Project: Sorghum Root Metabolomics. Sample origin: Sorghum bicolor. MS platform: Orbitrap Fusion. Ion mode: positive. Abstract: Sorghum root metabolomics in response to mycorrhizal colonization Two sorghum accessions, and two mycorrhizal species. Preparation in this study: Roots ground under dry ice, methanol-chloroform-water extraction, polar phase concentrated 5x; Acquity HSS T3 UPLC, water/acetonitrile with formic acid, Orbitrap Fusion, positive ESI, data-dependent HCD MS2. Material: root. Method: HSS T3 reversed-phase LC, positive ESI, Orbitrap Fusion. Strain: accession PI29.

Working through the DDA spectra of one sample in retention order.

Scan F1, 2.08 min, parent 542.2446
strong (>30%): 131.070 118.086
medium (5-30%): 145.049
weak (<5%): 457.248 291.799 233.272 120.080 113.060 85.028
Best ion formula, uncertain: C22H40NO14+. Estimated probability 0.53.
Annotated peaks: 118.086 C5H12NO2+ | 131.070 C6H11O3+ | 145.049 C6H9O4+

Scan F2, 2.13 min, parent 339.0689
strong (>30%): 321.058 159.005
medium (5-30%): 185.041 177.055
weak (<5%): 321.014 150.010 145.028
C13H16NaO9+; most likely C13H16O9 as [M+Na]+. No structure assigned. Estimated probability 0.99.
Annotated peaks: 159.005 C7H4NaO3+ | 177.055 C10H9O3+ | 185.041 C6H10NaO5+ | 321.058 C13H14NaO8+

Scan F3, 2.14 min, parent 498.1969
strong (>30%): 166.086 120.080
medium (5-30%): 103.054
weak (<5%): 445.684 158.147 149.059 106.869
Composition C23H32NO11+; not identified further. Estimated probability 0.94.
Annotated peaks: 103.054 C8H7+ | 120.080 C8H10N+ | 166.086 C9H12NO2+

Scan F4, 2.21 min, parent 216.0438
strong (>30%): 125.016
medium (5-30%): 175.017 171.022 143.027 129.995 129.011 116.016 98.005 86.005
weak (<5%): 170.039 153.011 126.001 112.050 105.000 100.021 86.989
C7H10N3O3S+; most likely C7H9N3O3S as [M+H]+. No structure assigned. Estimated probability 0.92.
Possible structures for C7H9N3O3S [M+H]+ (probability): 2-(2-acetamido-1,3-thiazol-4-yl)-2-aminoacetic acid, CC(=O)Nc1nc(C(N)C(=O)O)cs1: 6% | NC(=O)CNc1nc(CC(=O)O)cs1: 6% | other: 88%
Annotated peaks: 86.005 C3H4NS+ | 98.005 C4H4NS+ | 116.016 C4H6NOS+ | 125.016 C5H5N2S+ | 129.011 C4H5N2OS+ | 129.995 C4H4NO2S+ | 143.027 C5H7N2OS+ | 171.022 C6H7N2O2S+ | 175.017 C5H7N2O3S+

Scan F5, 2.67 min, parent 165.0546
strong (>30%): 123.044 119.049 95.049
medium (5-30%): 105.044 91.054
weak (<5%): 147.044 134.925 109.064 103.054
Composition C9H9O3+; not identified further. Estimated probability 1.00.
Annotated peaks: 91.054 C7H7+ | 95.049 C6H7O+ | 103.054 C8H7+ | 109.064 C7H9O+ | 119.049 C8H7O+ | 123.044 C7H7O2+

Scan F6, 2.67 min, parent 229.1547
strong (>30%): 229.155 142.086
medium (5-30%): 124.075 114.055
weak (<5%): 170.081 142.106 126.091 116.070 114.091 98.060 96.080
Composition C11H21N2O3+; not identified further. Estimated probability 0.99.
Possible structures (probability): Tmap, CC(C(=O)N1CCCC1C(=O)[O-])[N+](C)(C)C as [M]+: 56% | C[N+](C)(C)CCC(=O)N1CCCC1C(=O)O as [M]+ (in silico): 3% | other: 41%
Annotated peaks: 114.055 C5H8NO2+ | 124.075 C7H10NO+ | 142.086 C7H12NO2+ | 229.155 C11H21N2O3+ precursor

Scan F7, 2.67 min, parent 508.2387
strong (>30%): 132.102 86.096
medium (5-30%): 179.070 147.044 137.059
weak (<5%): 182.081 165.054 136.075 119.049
Level 4: C22H38NO12+.
Annotated peaks: 137.059 C8H9O2+ | 147.044 C9H7O2+ | 179.070 C10H11O3+

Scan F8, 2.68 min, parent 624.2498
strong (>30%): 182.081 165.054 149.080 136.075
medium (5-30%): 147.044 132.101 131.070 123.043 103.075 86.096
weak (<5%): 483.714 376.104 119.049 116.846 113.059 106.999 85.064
Level 4: C26H42NO16+.
Annotated peaks: 103.075 C5H11O2+ | 119.049 C8H7O+ | 123.043 C7H7O2+ | 131.070 C6H11O3+ | 147.044 C9H7O2+ | 149.080 C6H13O4+ | 165.054 C9H9O3+ | 182.081 C9H12NO3+
